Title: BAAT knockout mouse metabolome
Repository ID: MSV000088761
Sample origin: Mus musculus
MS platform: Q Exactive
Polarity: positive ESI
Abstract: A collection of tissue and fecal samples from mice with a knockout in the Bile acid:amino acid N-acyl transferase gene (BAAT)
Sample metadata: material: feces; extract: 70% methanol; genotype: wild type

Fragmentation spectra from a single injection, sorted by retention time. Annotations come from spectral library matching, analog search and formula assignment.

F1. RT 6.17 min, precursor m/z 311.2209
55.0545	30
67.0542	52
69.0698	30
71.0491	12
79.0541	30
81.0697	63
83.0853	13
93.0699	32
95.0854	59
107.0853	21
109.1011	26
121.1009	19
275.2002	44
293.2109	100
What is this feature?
Ion formula C18H31O4+; adduct and structure open. Class: Fatty Acyls. Estimated probability 1.00.
Peak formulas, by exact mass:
293.2109: C18H29O3+ loss of H2O
275.2002: C18H27O2+ loss of 2 H2O
121.1009: C9H13+
109.1011: C8H13+
107.0853: C8H11+
95.0854: C7H11+
93.0699: C7H9+
83.0853: C6H11+
81.0697: C6H9+
79.0541: C6H7+
71.0491: C4H7O+
69.0698: C5H9+
67.0542: C5H7+
55.0545: C4H7+

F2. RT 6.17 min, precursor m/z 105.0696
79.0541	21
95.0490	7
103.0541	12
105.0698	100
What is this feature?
Ion formula C8H9+; adduct and structure open. Estimated probability 1.00.
Peak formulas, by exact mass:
105.0698: precursor
79.0541: C6H7+ loss of C2H2

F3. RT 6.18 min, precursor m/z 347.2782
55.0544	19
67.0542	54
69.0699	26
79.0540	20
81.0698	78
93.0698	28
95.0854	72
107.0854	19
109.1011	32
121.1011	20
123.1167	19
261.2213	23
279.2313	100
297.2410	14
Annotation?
Ion C19H39O5+, likely [M+H]+ of C19H38O5; structure open. Class: Fatty Acyls. Estimated probability 0.97.
Ranked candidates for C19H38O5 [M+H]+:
methyl (9S,12S,13S)-9,12,13-trihydroxyoctadecanoate, CCCCCC(O)C(O)CCC(O)CCCCCCCC(=O)OC (30%)
methyl 9,10,13-trihydroxyoctadecanoate, CCCCCC(O)CCC(O)C(O)CCCCCCCC(=O)OC (5%)
methyl 9,10,12-trihydroxyoctadecanoate, CCCCCCC(O)CC(O)C(O)CCCCCCCC(=O)OC (3%)
CCCCCC(O)C(O)CC(O)CCCCCCCCC(=O)OC (in silico) (3%)
something else (59%)
Peak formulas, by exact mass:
297.2410: C18H33O3+ loss of CH6O2
279.2313: C18H31O2+ loss of CH8O3
261.2213: C18H29O+ loss of CH10O4
123.1167: C9H15+
121.1011: C9H13+
109.1011: C8H13+
107.0854: C8H11+
95.0854: C7H11+
93.0698: C7H9+
81.0698: C6H9+
79.0540: C6H7+
69.0699: C5H9+
67.0542: C5H7+
55.0544: C4H7+

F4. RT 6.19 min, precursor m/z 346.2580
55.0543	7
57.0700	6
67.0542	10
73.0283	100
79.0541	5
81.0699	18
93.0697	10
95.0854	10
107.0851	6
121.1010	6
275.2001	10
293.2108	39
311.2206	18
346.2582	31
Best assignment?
Ion formula C18H36NO5+; adduct and structure open. Estimated probability 0.95.
Peak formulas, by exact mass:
346.2582: precursor
311.2206: C18H31O4+ loss of H2O + NH3
293.2108: C18H29O3+ loss of 2 H2O + NH3
275.2001: C18H27O2+ loss of H9NO3
121.1010: C9H13+
107.0851: C8H11+
95.0854: C7H11+
93.0697: C7H9+
81.0699: C6H9+
79.0541: C6H7+
73.0283: C3H5O2+
67.0542: C5H7+
57.0700: C4H9+
55.0543: C4H7+

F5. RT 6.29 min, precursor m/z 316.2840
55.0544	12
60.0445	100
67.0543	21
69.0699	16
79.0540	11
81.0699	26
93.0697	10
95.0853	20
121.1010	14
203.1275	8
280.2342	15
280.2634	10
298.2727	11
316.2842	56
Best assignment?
Ion C18H38NO3+, likely [M+H]+ of C18H37NO3; structure open. Estimated probability 0.75.
Peak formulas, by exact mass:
316.2842: precursor
298.2727: C18H36NO2+ loss of H2O
280.2634: C18H34NO+ loss of 2 H2O
121.1010: C9H13+
95.0853: C7H11+
93.0697: C7H9+
81.0699: C6H9+
79.0540: C6H7+
69.0699: C5H9+
67.0543: C5H7+
60.0445: C2H6NO+
55.0544: C4H7+

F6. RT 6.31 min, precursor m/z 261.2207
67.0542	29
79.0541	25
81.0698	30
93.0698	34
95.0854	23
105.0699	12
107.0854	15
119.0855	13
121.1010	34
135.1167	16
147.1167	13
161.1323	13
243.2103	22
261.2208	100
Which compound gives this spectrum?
Ion formula C18H29O+; adduct and structure open. Estimated probability 1.00.
Peak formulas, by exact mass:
261.2208: precursor
243.2103: C18H27+ loss of H2O
161.1323: C12H17+
147.1167: C11H15+
135.1167: C10H15+
121.1010: C9H13+
119.0855: C9H11+
107.0854: C8H11+
105.0699: C8H9+
95.0854: C7H11+
93.0698: C7H9+
81.0698: C6H9+
79.0541: C6H7+
67.0542: C5H7+

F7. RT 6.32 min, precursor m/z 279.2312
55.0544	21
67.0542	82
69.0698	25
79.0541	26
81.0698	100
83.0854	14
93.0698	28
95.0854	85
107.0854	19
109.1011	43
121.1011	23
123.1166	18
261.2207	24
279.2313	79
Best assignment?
Ion formula C18H31O2+; adduct and structure open. Estimated probability 1.00.
Peak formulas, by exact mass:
279.2313: precursor
261.2207: C18H29O+ loss of H2O
123.1166: C9H15+
121.1011: C9H13+
109.1011: C8H13+
107.0854: C8H11+
95.0854: C7H11+
93.0698: C7H9+
83.0854: C6H11+
81.0698: C6H9+
79.0541: C6H7+
69.0698: C5H9+
67.0542: C5H7+
55.0544: C4H7+

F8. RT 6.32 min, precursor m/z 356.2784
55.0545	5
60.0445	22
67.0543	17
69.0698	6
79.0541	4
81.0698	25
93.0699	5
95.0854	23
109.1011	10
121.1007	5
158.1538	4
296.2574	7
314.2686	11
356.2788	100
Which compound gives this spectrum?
Ion formula C20H38NO4+; adduct and structure open. Estimated probability 1.00.
Peak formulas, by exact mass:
356.2788: precursor
314.2686: C18H36NO3+ loss of C2H2O
296.2574: C18H34NO2+ loss of C2H4O2
158.1538: C9H20NO+
121.1007: C9H13+
109.1011: C8H13+
95.0854: C7H11+
93.0699: C7H9+
81.0698: C6H9+
79.0541: C6H7+
69.0698: C5H9+
67.0543: C5H7+
60.0445: C2H6NO+
55.0545: C4H7+

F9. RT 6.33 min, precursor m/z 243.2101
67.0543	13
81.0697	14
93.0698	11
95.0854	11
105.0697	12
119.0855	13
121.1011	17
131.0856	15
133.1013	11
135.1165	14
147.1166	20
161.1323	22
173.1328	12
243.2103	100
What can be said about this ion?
Ion formula C18H27+; adduct and structure open. Estimated probability 1.00.
Peak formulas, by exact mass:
243.2103: precursor
173.1328: C13H17+ loss of C5H10
161.1323: C12H17+ loss of C6H10
147.1166: C11H15+ loss of C7H12
135.1165: C10H15+
133.1013: C10H13+
131.0856: C10H11+
121.1011: C9H13+
119.0855: C9H11+
105.0697: C8H9+
95.0854: C7H11+
93.0698: C7H9+
81.0697: C6H9+
67.0543: C5H7+

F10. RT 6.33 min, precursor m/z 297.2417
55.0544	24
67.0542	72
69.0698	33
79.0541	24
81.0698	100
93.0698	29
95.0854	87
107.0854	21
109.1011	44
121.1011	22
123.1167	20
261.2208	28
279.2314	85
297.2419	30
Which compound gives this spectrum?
Ion formula C18H33O3+; adduct and structure open. Estimated probability 1.00.
Peak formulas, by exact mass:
297.2419: precursor
279.2314: C18H31O2+ loss of H2O
261.2208: C18H29O+ loss of 2 H2O
123.1167: C9H15+
121.1011: C9H13+
109.1011: C8H13+
107.0854: C8H11+
95.0854: C7H11+
93.0698: C7H9+
81.0698: C6H9+
79.0541: C6H7+
69.0698: C5H9+
67.0542: C5H7+
55.0544: C4H7+

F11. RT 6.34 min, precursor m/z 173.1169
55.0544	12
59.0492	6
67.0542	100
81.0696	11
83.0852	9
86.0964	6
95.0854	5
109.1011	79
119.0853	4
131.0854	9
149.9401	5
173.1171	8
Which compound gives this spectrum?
Ion formula C9H17O3+; adduct and structure open. Estimated probability 1.00.
Peak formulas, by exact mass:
173.1171: precursor
119.0853: C9H11+ loss of 3 H2O
109.1011: C8H13+ loss of CH2O2 + H2O
95.0854: C7H11+ loss of C2H6O3
83.0852: C6H11+ loss of C3H6O3
81.0696: C6H9+ loss of C3H8O3
67.0542: C5H7+
59.0492: C3H7O+
55.0544: C4H7+

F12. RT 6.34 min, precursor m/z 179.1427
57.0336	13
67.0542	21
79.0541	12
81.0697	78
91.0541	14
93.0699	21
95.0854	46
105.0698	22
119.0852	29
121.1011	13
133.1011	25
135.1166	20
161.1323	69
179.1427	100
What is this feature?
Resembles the [M+H-2H2O]+ spectrum of 12-Hydroxy lauric acid (O=C(O)CCCCCCCCCCCO, m/z 181.1587); the precursor differs by -H2. Ion formula C12H19O+. The formula is firmer than the structure.
Peak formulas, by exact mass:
179.1427: precursor
161.1323: C12H17+ loss of H2O
135.1166: C10H15+ loss of C2H4O
133.1011: C10H13+ loss of C2H6O
121.1011: C9H13+ loss of C3H6O
119.0852: C9H11+ loss of C3H8O
105.0698: C8H9+ loss of C4H10O
95.0854: C7H11+ loss of C5H8O
93.0699: C7H9+ loss of C5H10O
91.0541: C7H7+ loss of C5H12O
81.0697: C6H9+ loss of C6H10O
79.0541: C6H7+
67.0542: C5H7+
57.0336: C3H5O+

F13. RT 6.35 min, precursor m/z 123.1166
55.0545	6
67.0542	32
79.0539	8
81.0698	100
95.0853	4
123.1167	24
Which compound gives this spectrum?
Ion formula C9H15+; adduct and structure open. Estimated probability 1.00. May be an in-source fragment of F7.
Peak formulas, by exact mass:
123.1167: precursor
95.0853: C7H11+ loss of C2H4
81.0698: C6H9+ loss of C3H6
79.0539: C6H7+ loss of C3H8
67.0542: C5H7+ loss of C4H8
55.0545: C4H7+ loss of C5H8

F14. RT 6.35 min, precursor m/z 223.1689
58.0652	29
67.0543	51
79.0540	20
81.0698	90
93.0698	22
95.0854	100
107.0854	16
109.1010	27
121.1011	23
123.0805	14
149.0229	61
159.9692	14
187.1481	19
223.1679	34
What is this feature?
Ion formula C14H23O2+; adduct and structure open. Estimated probability 1.00.
Ranked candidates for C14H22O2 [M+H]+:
C=CC1CCC2C(OC(C)=O)CCCC12C (8%)
CCC1=CCC2C(OC(C)=O)CCCC12C (6%)
Rishitin, C=C(C)C1CCC2=C(C1)C(C)C(O)C(O)C2 (6%)
C=C(C)C(=O)OC1CC2CCC1(C)C2(C)C (5%)
something else (75%)
Peak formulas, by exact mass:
223.1679: precursor
187.1481: C14H19+ loss of 2 H2O
123.0805: C8H11O+
121.1011: C9H13+
109.1010: C8H13+
107.0854: C8H11+
95.0854: C7H11+
93.0698: C7H9+
81.0698: C6H9+
79.0540: C6H7+
67.0543: C5H7+

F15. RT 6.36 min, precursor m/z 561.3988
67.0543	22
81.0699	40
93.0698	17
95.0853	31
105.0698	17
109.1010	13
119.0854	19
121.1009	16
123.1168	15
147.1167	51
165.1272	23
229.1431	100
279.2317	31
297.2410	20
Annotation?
Ion C30H57O9+, likely [M+H]+ of C30H56O9; structure open. Estimated probability 0.96.
Peak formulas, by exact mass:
297.2410: C18H33O3+
279.2317: C18H31O2+
229.1431: C12H21O4+
165.1272: C11H17O+
147.1167: C11H15+
123.1168: C9H15+
121.1009: C9H13+
119.0854: C9H11+
109.1010: C8H13+
105.0698: C8H9+
95.0853: C7H11+
93.0698: C7H9+
81.0699: C6H9+
67.0543: C5H7+

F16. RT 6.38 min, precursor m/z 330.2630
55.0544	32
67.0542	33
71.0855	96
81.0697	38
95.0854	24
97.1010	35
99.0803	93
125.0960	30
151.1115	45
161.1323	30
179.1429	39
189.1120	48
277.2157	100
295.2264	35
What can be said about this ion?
Ion C18H36NO4+, likely [M+NH4]+ of C18H32O4; structure open. Estimated probability 0.98.
Peak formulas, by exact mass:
295.2264: C18H31O3+ loss of H2O + NH3
277.2157: C18H29O2+ loss of 2 H2O + NH3
189.1120: C9H17O4+
179.1429: C12H19O+
161.1323: C12H17+
151.1115: C10H15O+
125.0960: C8H13O+
99.0803: C6H11O+
97.1010: C7H13+
95.0854: C7H11+
81.0697: C6H9+
71.0855: C5H11+
67.0542: C5H7+
55.0544: C4H7+

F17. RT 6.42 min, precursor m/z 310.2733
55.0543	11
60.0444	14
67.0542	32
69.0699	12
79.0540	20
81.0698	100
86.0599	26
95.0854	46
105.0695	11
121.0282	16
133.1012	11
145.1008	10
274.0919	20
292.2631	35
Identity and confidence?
Ion formula C19H36NO2+; adduct and structure open. Estimated probability 1.00.
Peak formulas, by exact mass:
292.2631: C19H34NO+ loss of H2O
145.1008: C11H13+
133.1012: C10H13+
105.0695: C8H9+
95.0854: C7H11+
86.0599: C4H8NO+
81.0698: C6H9+
79.0540: C6H7+
69.0699: C5H9+
67.0542: C5H7+
60.0444: C2H6NO+
55.0543: C4H7+

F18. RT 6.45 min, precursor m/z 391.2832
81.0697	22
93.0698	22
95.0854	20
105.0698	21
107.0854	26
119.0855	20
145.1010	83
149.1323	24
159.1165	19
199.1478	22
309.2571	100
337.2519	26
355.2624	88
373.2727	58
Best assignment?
Level 2: 12-Ketolithocholic acid | C24H38O4 | [M+H]+ | CC(CCC(=O)O)C1CCC2C3CCC4CC(O)CCC4(C)C3CC(=O)C12C.
Peak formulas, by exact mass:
373.2727: C24H37O3+ loss of H2O
355.2624: C24H35O2+ loss of 2 H2O
337.2519: C24H33O+ loss of 3 H2O
309.2571: C23H33+ loss of CH6O4
199.1478: C15H19+
159.1165: C12H15+
149.1323: C11H17+
145.1010: C11H13+
119.0855: C9H11+
107.0854: C8H11+
105.0698: C8H9+
95.0854: C7H11+
93.0698: C7H9+
81.0697: C6H9+

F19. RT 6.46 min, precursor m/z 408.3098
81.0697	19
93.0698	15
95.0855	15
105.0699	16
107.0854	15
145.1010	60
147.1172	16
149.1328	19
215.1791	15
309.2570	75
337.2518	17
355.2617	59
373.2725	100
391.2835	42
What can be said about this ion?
Neutral formula C24H38O4 ([M+NH4]+); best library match 12-Ketolithocholic acid, SMILES C1CC2C(CC(=O)C3(C)C(C(C)CCC(=O)O)CCC23)C2(C)CCC(O)CC12. Class: Lipids and lipid-like molecules > Steroids and steroid derivatives.
Peak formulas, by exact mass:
391.2835: C24H39O4+ loss of NH3
373.2725: C24H37O3+ loss of H2O + NH3
355.2617: C24H35O2+ loss of 2 H2O + NH3
337.2518: C24H33O+ loss of H9NO3
309.2570: C23H33+ loss of CH9NO4
215.1791: C16H23+
149.1328: C11H17+
147.1172: C11H15+
145.1010: C11H13+
107.0854: C8H11+
105.0699: C8H9+
95.0855: C7H11+
93.0698: C7H9+
81.0697: C6H9+

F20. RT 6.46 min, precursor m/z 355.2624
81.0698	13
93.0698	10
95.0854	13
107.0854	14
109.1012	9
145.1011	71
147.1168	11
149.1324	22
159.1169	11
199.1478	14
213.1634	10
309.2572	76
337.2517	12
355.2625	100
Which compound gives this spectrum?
Ion formula C24H35O2+; adduct and structure open. Class: Steroids and steroid derivatives. Possibly formed in the source. Estimated probability 1.00.
Peak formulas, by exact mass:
355.2625: precursor
337.2517: C24H33O+ loss of H2O
309.2572: C23H33+ loss of CH2O2
213.1634: C16H21+
199.1478: C15H19+
159.1169: C12H15+
149.1324: C11H17+
147.1168: C11H15+
145.1011: C11H13+
109.1012: C8H13+
107.0854: C8H11+
95.0854: C7H11+
93.0698: C7H9+
81.0698: C6H9+

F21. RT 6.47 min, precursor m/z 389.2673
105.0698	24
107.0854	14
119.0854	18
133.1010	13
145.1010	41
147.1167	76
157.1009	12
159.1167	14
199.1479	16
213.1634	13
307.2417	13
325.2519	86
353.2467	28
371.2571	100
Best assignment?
Ion formula C24H37O4+; adduct and structure open. Class: Steroids and steroid derivatives. Estimated probability 1.00.
Peak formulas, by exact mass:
371.2571: C24H35O3+ loss of H2O
353.2467: C24H33O2+ loss of 2 H2O
325.2519: C23H33O+ loss of CH2O2 + H2O
307.2417: C23H31+ loss of CH6O4
213.1634: C16H21+
199.1479: C15H19+
159.1167: C12H15+
157.1009: C12H13+
147.1167: C11H15+
145.1010: C11H13+
133.1010: C10H13+
119.0854: C9H11+
107.0854: C8H11+
105.0698: C8H9+

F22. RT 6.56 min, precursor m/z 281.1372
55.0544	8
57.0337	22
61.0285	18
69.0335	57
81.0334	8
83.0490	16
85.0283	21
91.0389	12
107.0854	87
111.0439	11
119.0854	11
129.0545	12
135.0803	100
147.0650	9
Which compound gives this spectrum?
Ion formula C15H21O5+; adduct and structure open. Estimated probability 1.00.
Ranked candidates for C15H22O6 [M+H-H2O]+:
Cc1ccc(C2OC(CO)C(O)C(C(O)CO)O2)cc1C (27%)
Cc1ccc(C2OCC(O)C(C(O)C(O)CO)O2)cc1C (9%)
Cc1ccc(C2OCC(O)C(C(O)C(O)CO)O2)c(C)c1 (7%)
something else (57%)
Peak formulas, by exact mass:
147.0650: C6H11O4+
135.0803: C9H11O+
129.0545: C6H9O3+
119.0854: C9H11+
111.0439: C6H7O2+
107.0854: C8H11+
91.0389: C3H7O3+
85.0283: C4H5O2+
83.0490: C5H7O+
81.0334: C5H5O+
69.0335: C4H5O+
61.0285: C2H5O2+
57.0337: C3H5O+
55.0544: C4H7+

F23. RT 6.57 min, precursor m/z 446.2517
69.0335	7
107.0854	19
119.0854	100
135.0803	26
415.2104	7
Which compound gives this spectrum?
Ion C25H36NO6+, likely [M+NH4]+ of C25H32O6; structure open. Estimated probability 0.90.
Ranked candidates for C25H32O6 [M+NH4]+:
Cc1ccc(C2OC(C(O)CO)C3OC(c4ccc(C)c(C)c4)OC(C)C3O2)cc1C (13%)
Cc1ccc(C2OC3COC(c4ccc(C(C)C)cc4)OC3C(C(O)CO)O2)cc1C (9%)
Cc1ccc(C2OCC3OC(c4ccc(C(C)C)cc4)OC(C(O)CO)C3O2)cc1C (5%)
something else (73%)
Peak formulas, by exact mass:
415.2104: C24H31O6+ loss of CH5N
135.0803: C9H11O+
119.0854: C9H11+
107.0854: C8H11+
69.0335: C4H5O+

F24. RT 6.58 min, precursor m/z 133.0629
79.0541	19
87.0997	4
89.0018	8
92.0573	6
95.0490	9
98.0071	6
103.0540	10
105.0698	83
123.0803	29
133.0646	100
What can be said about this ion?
Ion C9H9O+, likely [M+H]+ of C9H8O; structure open. Estimated probability 0.91.
Peak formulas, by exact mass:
133.0646: precursor
105.0698: C8H9+ loss of CO
103.0540: C8H7+ loss of CH2O
95.0490: C6H7O+ loss of C3H2
79.0541: C6H7+ loss of C3H2O

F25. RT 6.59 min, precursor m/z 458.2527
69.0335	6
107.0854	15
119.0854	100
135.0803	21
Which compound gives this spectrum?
Level 4: C26H36NO6+.
Peak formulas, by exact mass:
135.0803: C9H11O+
119.0854: C9H11+
107.0854: C8H11+
69.0335: C4H5O+

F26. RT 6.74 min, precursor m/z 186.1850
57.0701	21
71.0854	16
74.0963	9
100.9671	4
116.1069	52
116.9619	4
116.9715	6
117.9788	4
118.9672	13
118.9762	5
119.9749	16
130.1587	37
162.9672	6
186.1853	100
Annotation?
Ion C11H24NO+, likely [M+H]+ of C11H23NO; structure open. Estimated probability 0.99.
Ranked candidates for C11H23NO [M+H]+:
CCC(C)CNC(=O)C(C)C(C)C (in silico) (11%)
3-methyl-N-(2-methylbutyl)pentanamide, CCC(C)CNC(=O)CC(C)CC (10%)
N-[(2S)-2-methylbutyl]hexanamide, CCCCCC(=O)NCC(C)CC (8%)
N-pentylhexanamide, CCCCCNC(=O)CCCCC (6%)
something else (65%)
Peak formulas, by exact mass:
186.1853: precursor
130.1587: C8H20N+ loss of C3H4O
116.1069: C6H14NO+ loss of C5H10
74.0963: C4H12N+
71.0854: C5H11+
57.0701: C4H9+

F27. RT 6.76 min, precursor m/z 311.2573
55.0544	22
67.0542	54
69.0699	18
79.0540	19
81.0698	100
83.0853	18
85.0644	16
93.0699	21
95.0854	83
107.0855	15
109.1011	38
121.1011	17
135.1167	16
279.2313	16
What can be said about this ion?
Ion formula C19H35O3+; adduct and structure open. Class: Fatty Acyls. Estimated probability 1.00.
Peak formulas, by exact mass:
279.2313: C18H31O2+ loss of CH4O
135.1167: C10H15+
121.1011: C9H13+
109.1011: C8H13+
107.0855: C8H11+
95.0854: C7H11+
93.0699: C7H9+
85.0644: C5H9O+
83.0853: C6H11+
81.0698: C6H9+
79.0540: C6H7+
69.0699: C5H9+
67.0542: C5H7+
55.0544: C4H7+

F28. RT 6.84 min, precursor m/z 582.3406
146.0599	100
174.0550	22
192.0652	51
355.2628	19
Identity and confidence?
Ion C34H48NO7+, likely [M+H]+ of C34H47NO7; structure open. Class: Steroids and steroid derivatives. Estimated probability 0.98.
Ranked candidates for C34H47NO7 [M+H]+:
CC(CCC(=O)O)C1CCC2C3C(O)CC4CC(OC(=O)CC5C(=O)Nc6ccccc65)CCC4(C)C3CC(O)C12C (in silico) (17%)
something else (83%)
Peak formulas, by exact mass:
355.2628: C24H35O2+
192.0652: C10H10NO3+
174.0550: C10H8NO2+
146.0599: C9H8NO+

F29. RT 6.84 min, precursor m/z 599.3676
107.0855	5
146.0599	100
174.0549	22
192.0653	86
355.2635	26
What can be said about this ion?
Ion C34H51N2O7+, likely [M+NH4]+ of C34H47NO7; structure open. Class: Steroids and steroid derivatives. Estimated probability 0.97.
Ranked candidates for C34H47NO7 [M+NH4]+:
CC(CCC(=O)O)C1CCC2C3C(O)CC4CC(OC(=O)CC5C(=O)Nc6ccccc65)CCC4(C)C3CC(O)C12C (in silico) (15%)
something else (85%)
Peak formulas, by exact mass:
355.2635: C24H35O2+
192.0653: C10H10NO3+
174.0549: C10H8NO2+
146.0599: C9H8NO+
107.0855: C8H11+

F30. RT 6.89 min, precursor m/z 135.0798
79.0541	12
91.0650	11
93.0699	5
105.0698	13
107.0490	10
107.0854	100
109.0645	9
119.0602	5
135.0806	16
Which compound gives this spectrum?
Ion formula C9H11O+; adduct and structure open. Possibly formed in the source. Estimated probability 1.00.
Peak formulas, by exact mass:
135.0806: precursor
109.0645: C7H9O+ loss of C2H2
107.0854: C8H11+ loss of CO
107.0490: C7H7O+ loss of C2H4
105.0698: C8H9+ loss of CH2O
93.0699: C7H9+ loss of C2H2O
79.0541: C6H7+ loss of C3H4O
